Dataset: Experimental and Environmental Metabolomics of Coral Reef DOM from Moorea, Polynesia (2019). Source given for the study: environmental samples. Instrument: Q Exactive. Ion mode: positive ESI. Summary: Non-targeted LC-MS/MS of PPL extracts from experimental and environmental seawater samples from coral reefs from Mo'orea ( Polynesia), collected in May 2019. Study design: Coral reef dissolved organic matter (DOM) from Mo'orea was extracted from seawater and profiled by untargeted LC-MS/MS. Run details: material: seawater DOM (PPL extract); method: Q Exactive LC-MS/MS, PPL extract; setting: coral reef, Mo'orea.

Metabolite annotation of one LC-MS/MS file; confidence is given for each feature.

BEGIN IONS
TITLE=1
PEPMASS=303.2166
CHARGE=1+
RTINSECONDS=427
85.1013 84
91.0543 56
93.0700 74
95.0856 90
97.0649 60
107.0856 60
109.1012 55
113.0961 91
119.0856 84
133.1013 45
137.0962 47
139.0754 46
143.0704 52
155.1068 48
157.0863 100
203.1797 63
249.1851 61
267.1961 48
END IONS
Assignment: Likely formula C16H30O5 ([M+H]+, ion C16H31O5+).
Fragment ions: 85.1013 C6H13+; 91.0543 C7H7+; 93.0700 C7H9+; 95.0856 C7H11+; 97.0649 C6H9O+; 107.0856 C8H11+ (C8H20O5 lost); 109.1012 C8H13+ (C8H18O5 lost); 113.0961 C7H13O+ (C9H18O4 lost); 119.0856 C9H11+ (C7H20O5 lost); 133.1013 C10H13+ (C6H18O5 lost); 137.0962 C9H13O+ (C7H18O4 lost); 139.0754 C8H11O2+ (C8H20O3 lost); 143.0704 C7H11O3+ (C9H20O2 lost); 155.1068 C9H15O2+ (C7H16O3 lost); 157.0863 C8H13O3+ (C8H18O2 lost); 203.1797 C15H23+ (CH8O5 lost); 249.1851 C16H25O2+ (3 H2O lost); 267.1961 C16H27O3+ (2 H2O lost)

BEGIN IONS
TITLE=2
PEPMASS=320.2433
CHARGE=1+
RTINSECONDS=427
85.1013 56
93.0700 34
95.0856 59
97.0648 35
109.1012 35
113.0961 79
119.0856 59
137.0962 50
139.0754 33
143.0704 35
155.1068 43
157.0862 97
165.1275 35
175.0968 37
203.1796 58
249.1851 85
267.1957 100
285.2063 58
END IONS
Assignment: Likely formula C16H30O5 ([M+NH4]+, ion C16H34NO5+).
Fragment ions: 85.1013 C6H13+; 93.0700 C7H9+; 95.0856 C7H11+; 97.0648 C6H9O+; 109.1012 C8H13+; 113.0961 C7H13O+; 119.0856 C9H11+; 137.0962 C9H13O+ (C7H21NO4 lost); 139.0754 C8H11O2+ (C8H23NO3 lost); 143.0704 C7H11O3+ (C9H23NO2 lost); 155.1068 C9H15O2+ (C7H19NO3 lost); 157.0862 C8H13O3+ (C8H21NO2 lost); 165.1275 C11H17O+ (C5H17NO4 lost); 175.0968 C8H15O4+ (C8H19NO lost); 203.1796 C15H23+ (CH11NO5 lost); 249.1851 C16H25O2+ (H9NO3 lost); 267.1957 C16H27O3+ (2 H2O + NH3 lost); 285.2063 C16H29O4+ (H2O + NH3 lost)

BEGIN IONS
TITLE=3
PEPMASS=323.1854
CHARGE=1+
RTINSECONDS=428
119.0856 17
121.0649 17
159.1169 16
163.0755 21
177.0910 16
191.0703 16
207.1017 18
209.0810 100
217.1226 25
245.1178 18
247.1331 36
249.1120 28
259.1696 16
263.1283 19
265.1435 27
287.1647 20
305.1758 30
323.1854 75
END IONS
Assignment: Likely formula C18H26O5 ([M+H]+, ion C18H27O5+).
Fragment ions: 119.0856 C9H11+; 121.0649 C8H9O+; 159.1169 C12H15+ (C6H12O5 lost); 163.0755 C10H11O2+ (C8H16O3 lost); 177.0910 C11H13O2+ (C7H14O3 lost); 191.0703 C11H11O3+ (C7H16O2 lost); 207.1017 C12H15O3+ (C6H12O2 lost); 209.0810 C11H13O4+ (C7H14O lost); 217.1226 C14H17O2+ (C4H10O3 lost); 245.1178 C15H17O3+ (C3H10O2 lost); 247.1331 C15H19O3+ (C3H8O2 lost); 249.1120 C14H17O4+ (C4H10O lost); 259.1696 C17H23O2+ (CH2O2 + H2O lost); 263.1283 C15H19O4+ (C3H8O lost); 265.1435 C15H21O4+ (C3H6O lost); 287.1647 C18H23O3+ (2 H2O lost); 305.1758 C18H25O4+ (H2O lost); 323.1854 C18H27O5+ (precursor)

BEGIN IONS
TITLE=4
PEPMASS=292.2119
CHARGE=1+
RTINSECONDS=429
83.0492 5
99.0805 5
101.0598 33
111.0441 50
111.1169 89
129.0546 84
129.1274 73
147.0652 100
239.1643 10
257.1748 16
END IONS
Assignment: Likely formula C14H26O5 ([M+NH4]+, ion C14H30NO5+).
Fragment ions: 83.0492 C5H7O+; 99.0805 C6H11O+ (C8H19NO4 lost); 101.0598 C5H9O2+ (C9H21NO3 lost); 111.0441 C6H7O2+ (C8H23NO3 lost); 111.1169 C8H15+ (C6H15NO5 lost); 129.0546 C6H9O3+ (C8H21NO2 lost); 129.1274 C8H17O+ (C6H13NO4 lost); 147.0652 C6H11O4+ (C8H19NO lost); 239.1643 C14H23O3+ (2 H2O + NH3 lost); 257.1748 C14H25O4+ (H2O + NH3 lost)

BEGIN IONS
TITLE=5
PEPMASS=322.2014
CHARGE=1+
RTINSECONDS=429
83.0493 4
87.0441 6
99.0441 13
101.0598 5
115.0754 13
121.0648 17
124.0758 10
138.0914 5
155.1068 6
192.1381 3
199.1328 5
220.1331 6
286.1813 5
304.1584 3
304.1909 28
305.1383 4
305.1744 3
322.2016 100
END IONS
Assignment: The ion is C18H28NO4+.
Fragment ions: 83.0493 C5H7O+; 87.0441 C4H7O2+; 99.0441 C5H7O2+; 101.0598 C5H9O2+; 115.0754 C6H11O2+; 121.0648 C8H9O+; 124.0758 C7H10NO+ (C11H18O3 lost); 138.0914 C8H12NO+ (C10H16O3 lost); 155.1068 C9H15O2+ (C9H13NO2 lost); 192.1381 C12H18NO+ (C6H10O3 lost); 199.1328 C11H19O3+ (C7H9NO lost); 220.1331 C13H18NO2+ (C5H10O2 lost); 286.1813 C18H24NO2+ (2 H2O lost); 304.1909 C18H26NO3+ (H2O lost); 305.1744 C18H25O4+ (NH3 lost); 322.2016 C18H28NO4+ (precursor)
